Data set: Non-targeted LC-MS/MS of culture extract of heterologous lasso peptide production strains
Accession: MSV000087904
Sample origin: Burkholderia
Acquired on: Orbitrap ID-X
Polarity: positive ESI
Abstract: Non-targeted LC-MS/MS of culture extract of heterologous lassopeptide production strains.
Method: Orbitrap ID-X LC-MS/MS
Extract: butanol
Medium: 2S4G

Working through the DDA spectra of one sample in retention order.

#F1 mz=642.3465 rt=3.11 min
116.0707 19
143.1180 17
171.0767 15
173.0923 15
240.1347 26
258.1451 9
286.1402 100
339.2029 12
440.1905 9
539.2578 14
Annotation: Likely formula C28H47N7O10 ([M+H]+, ion C28H48N7O10+). Class: Carboxylic acids and derivatives.

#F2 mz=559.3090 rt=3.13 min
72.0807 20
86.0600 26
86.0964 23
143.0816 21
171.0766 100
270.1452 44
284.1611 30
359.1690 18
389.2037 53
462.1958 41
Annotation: Likely formula C24H42N6O9 ([M+H]+, ion C24H43N6O9+).

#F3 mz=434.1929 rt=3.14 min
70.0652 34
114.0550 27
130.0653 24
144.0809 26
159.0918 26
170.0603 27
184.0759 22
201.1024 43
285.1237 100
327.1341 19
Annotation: Likely formula C21H27N3O7 ([M+H]+, ion C21H28N3O7+).
Structure candidates for C21H27N3O7 [M+H]+, most likely first: NC(Cc1cn(C2OC(CO)C(O)C2O)c2ccccc12)C(=O)N1CCCC1C(=O)O (in silico) (16%) | other (84%)

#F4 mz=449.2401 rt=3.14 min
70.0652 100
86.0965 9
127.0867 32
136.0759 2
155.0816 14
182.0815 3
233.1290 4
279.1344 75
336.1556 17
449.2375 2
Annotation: Likely formula C22H32N4O6 ([M+H]+, ion C22H33N4O6+).
Structure candidates for C22H32N4O6 [M+H]+, most likely first: CCC(C)C(NC(=O)CN)C(=O)N1CCCC1C(=O)NC(Cc1ccc(O)cc1)C(=O)O (in silico) (9%) | CC(C)CC(NC(=O)CN)C(=O)N1CCCC1C(=O)NC(Cc1ccc(O)cc1)C(=O)O (in silico) (3%) | other (88%)

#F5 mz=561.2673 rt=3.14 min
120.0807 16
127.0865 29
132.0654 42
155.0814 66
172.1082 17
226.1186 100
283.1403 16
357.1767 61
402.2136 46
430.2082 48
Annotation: Likely formula C26H36N6O8 ([M+H]+, ion C26H37N6O8+).

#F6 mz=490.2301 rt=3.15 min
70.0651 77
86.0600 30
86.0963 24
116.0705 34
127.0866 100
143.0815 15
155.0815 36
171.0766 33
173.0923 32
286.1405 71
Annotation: Likely formula C23H31N5O7 ([M+H]+, ion C23H32N5O7+).
Structure candidates for C23H31N5O7 [M+H]+, most likely first: Gly-Phe-Hyp-Gly-Pro, NCC(=O)NC(Cc1ccccc1)C(=O)N1CC(O)CC1C(=O)NCC(=O)N1CCCC1C(=O)O (49%) | NCC(=O)N1CCCC1C(=O)N1CC(O)CC1C(=O)NCC(=O)NC(Cc1ccccc1)C(=O)O (in silico) (6%) | other (45%)

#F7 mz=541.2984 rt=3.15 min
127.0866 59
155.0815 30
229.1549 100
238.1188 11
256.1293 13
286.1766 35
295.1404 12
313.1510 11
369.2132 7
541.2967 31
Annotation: Likely formula C24H40N6O8 ([M+H]+, ion C24H41N6O8+). Class: Polypeptides.

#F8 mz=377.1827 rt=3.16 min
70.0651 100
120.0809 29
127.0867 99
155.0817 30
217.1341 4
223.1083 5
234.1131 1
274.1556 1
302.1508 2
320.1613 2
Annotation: Likely formula C18H24N4O5 ([M+H]+, ion C18H25N4O5+).
Structure candidates for C18H24N4O5 [M+H]+, most likely first: NCC(=O)N1CCCC1C(=O)NC(Cc1ccccc1)C(=O)NCC(=O)O (in silico) (20%) | other (80%)

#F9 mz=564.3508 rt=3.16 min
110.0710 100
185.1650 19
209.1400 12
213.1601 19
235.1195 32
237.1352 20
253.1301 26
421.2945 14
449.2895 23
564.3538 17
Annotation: Likely formula C27H45N7O6 ([M+H]+, ion C27H46N7O6+).

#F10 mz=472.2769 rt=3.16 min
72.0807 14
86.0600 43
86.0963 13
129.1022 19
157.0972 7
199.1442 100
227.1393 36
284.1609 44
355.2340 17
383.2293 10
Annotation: Likely formula C21H37N5O7 ([M+H]+, ion C21H38N5O7+). Class: Polypeptides.

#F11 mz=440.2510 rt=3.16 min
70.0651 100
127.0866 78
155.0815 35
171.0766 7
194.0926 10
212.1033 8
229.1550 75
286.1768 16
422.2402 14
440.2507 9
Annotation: Likely formula C20H33N5O6 ([M+H]+, ion C20H34N5O6+). Class: Polypeptides.

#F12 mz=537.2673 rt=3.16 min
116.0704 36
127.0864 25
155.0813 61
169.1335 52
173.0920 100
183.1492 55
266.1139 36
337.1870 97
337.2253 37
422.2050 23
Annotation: Likely formula C24H36N6O8 ([M+H]+, ion C24H37N6O8+).
Structure candidates for C24H36N6O8 [M+H]+, most likely first: CC(C)C(NC(=O)C1CCCN1C(=O)CNC(=O)C1CCC(=O)N1)C(=O)NCC(=O)N1CCCC1C(=O)O (in silico) (15%) | other (85%)
